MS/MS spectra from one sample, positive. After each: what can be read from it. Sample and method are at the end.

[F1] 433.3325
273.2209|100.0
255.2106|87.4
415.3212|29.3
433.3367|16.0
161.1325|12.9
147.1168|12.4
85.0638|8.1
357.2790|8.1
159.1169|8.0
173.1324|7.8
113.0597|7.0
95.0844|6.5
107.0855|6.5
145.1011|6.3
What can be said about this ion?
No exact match. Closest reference: Tigogenin, CC1CCC2(OC1)OC1CC3C4CCC5CC(O)CCC5(C)C4CCC3(C)C1C2C ([M+H]+ 417.3363), shifted by +15.9949 (+O). So [M+H]+ of C27H44O4. Probably an extra oxygen (hydroxylated or oxidized form); the site is not known. The formula is firmer than the structure. Retention 5.4 min.

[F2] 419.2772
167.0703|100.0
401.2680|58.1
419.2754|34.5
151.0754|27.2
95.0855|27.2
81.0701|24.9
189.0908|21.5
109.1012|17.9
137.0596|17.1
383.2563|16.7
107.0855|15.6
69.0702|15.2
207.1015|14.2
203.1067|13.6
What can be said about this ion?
Assigned ions: 401.2680 C25H37O4+, 167.0703 C9H11O3+, 151.0754 C9H11O2+, 95.0855 C7H11+. Ion formula C25H39O5+; adduct and structure open. Retention 5.4 min.

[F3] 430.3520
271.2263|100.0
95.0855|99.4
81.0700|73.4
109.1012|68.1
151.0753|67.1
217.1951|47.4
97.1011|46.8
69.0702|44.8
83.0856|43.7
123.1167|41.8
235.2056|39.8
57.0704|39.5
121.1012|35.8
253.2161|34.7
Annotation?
Ion formula C24H48NO5+; adduct and structure open. This ion alone may not settle the call. Retention 5.6 min.

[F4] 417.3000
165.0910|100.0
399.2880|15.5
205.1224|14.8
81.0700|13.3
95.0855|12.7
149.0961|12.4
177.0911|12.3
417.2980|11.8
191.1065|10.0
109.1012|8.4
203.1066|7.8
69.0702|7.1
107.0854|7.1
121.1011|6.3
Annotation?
Ion formula C26H41O4+; adduct and structure open. Retention 5.6 min.

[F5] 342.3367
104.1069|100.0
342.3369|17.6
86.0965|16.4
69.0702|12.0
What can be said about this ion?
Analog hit: Palmitoylethanolamide | CCCCCCCCCCCCCCCC(=O)NCCO | [M+H]+ | delta +42.0470 | +C3H6. Likely C21H43NO2, observed as [M+H]+. Likely change: C3H6 more (longer chain). Treat the relationship as a lead only. Retention 5.7 min.

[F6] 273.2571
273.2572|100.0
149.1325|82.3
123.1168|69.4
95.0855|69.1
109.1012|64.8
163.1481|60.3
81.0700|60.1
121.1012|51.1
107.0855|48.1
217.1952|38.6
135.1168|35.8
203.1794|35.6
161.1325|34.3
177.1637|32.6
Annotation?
Main product ions: 149.1325 C11H17+, 123.1168 C9H15+. Ion formula C20H33+; adduct and structure open. Retention 5.7 min.

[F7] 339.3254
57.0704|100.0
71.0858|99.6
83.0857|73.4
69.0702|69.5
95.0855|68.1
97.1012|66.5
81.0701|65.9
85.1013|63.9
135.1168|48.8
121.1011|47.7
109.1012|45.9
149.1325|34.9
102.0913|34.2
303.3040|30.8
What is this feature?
Main product ions: 83.0857 C6H11+, 71.0858 C5H11+, 57.0704 C4H9+. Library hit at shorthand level: FA 22:1 | C22H42O2 | [M+H]+. Retention 5.8 min.

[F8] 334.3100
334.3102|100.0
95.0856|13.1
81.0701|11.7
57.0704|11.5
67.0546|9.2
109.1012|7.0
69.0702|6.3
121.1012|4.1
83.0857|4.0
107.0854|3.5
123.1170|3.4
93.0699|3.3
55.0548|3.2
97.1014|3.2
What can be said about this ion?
Ion formula C22H40NO+; adduct and structure open. Retention 5.8 min.

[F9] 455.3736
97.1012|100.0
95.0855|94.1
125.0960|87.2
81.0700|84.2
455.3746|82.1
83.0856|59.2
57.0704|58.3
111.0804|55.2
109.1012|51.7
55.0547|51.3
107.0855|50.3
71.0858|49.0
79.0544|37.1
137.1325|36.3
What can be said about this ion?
Fragment formulas: 97.1012 C7H13+, 95.0855 C7H11+, 83.0856 C6H11+, 81.0700 C6H9+. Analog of MG 24:1; mass difference +13.9793, +O -H2. Likely C27H50O5, observed as [M+H]+. Suggests CH2 oxidized to a carbonyl. The formula is firmer than the structure. Retention 5.8 min.

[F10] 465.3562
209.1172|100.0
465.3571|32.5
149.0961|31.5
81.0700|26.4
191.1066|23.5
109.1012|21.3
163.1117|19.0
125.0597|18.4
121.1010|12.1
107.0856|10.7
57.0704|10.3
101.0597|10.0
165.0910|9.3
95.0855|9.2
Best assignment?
Ion formula probably C28H49O5+. May be an in-source fragment. Retention 5.9 min.

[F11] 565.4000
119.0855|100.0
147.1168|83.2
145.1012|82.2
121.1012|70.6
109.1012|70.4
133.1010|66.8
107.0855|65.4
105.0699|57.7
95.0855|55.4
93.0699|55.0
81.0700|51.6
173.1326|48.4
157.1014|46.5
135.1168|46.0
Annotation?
C40H53O2+; most likely C40H52O2 as [M+H]+. No structure assigned. Retention 5.9 min.
Possible structures for C40H52O2 [M+H]+ (probability): CC(C#CC1=C(C)CC(O)CC1(C)C)=CC=CC(C)=CC=CC=C(C)C=CC=C(C)C#CC1C(C)=CC(O)CC1(C)C: 0.16; something else: 0.84

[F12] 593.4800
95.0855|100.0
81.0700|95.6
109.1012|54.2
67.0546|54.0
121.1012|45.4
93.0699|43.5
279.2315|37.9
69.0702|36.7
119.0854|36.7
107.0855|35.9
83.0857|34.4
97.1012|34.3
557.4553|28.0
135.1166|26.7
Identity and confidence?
Ion formula C36H65O6+; adduct and structure open. Retention 5.9 min.

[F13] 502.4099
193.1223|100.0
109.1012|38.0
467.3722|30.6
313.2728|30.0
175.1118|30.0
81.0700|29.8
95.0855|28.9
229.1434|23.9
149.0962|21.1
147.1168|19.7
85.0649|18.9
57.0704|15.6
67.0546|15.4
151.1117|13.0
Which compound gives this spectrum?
Fragment formulas: 467.3722 C28H51O5+, 313.2728 C19H37O3+, 193.1223 C12H17O2+, 175.1118 C12H15O+, 109.1012 C8H13+, 81.0700 C6H9+. C28H56NO6+; most likely C28H52O6 as [M+NH4]+. No structure assigned. Retention 5.9 min.

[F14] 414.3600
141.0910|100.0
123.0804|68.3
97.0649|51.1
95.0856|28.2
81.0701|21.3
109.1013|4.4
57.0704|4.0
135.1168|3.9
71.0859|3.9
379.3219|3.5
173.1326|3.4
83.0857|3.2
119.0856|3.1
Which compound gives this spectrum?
C24H48NO4+; most likely C24H44O4 as [M+NH4]+. No structure assigned. Retention 6.0 min.

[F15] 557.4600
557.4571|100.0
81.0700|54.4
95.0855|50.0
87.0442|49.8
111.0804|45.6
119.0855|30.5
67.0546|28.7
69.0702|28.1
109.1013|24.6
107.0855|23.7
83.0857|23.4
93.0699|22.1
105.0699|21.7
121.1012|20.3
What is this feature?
Peaks explained: 111.0804 C7H11O+, 95.0855 C7H11+, 87.0442 C4H7O2+, 81.0700 C6H9+. Precursor ion composition C33H65O4S+; no structure assigned. Retention 6.0 min.

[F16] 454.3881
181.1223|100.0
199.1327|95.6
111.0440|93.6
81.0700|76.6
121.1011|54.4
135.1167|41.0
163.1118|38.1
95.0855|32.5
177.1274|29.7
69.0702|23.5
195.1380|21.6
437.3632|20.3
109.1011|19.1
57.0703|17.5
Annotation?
Ion formula C27H52NO4+; adduct and structure open. Retention 6.1 min.

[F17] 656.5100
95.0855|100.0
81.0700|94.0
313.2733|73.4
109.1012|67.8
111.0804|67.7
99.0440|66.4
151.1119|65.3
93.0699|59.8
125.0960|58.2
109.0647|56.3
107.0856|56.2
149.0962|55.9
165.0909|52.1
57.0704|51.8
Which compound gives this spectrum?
C37H70NO8+; most likely C37H66O8 as [M+NH4]+. No structure assigned. Retention 6.2 min.

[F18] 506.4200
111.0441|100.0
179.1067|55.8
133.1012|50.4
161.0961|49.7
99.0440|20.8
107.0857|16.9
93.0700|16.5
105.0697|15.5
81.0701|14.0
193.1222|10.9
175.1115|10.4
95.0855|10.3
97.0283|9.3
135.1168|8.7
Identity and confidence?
Fragments: 179.1067 C11H15O2+, 161.0961 C11H13O+, 111.0441 C6H7O2+, 99.0440 C5H7O2+. Ion formula probably C31H56NO4+. Retention 6.4 min.

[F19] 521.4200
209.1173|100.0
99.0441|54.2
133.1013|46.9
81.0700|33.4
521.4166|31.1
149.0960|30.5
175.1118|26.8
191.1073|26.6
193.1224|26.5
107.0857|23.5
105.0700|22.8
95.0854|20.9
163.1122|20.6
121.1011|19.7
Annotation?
Formula only (level 4): ion C32H57O5+; adduct uncertain. Retention 6.5 min.

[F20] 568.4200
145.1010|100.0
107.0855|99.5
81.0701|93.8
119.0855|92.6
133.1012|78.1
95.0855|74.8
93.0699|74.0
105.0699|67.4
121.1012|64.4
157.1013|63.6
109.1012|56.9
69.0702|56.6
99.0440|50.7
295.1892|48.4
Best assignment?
Formula only (level 4): ion C32H58NO7+; adduct uncertain. Retention 6.5 min.

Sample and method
Species: Homo sapiens
MS platform: Q Exactive
Study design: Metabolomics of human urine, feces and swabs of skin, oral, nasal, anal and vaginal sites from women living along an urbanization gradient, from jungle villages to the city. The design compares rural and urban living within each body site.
Method: C18 positive ESI, Q Exactive
Clinical group: healthy
Material: feces
Extract: ethanol-water (9:1)
Title: Amerindians UrbanizationGradient
Keywords: feces, urine, skin, urban
Accession: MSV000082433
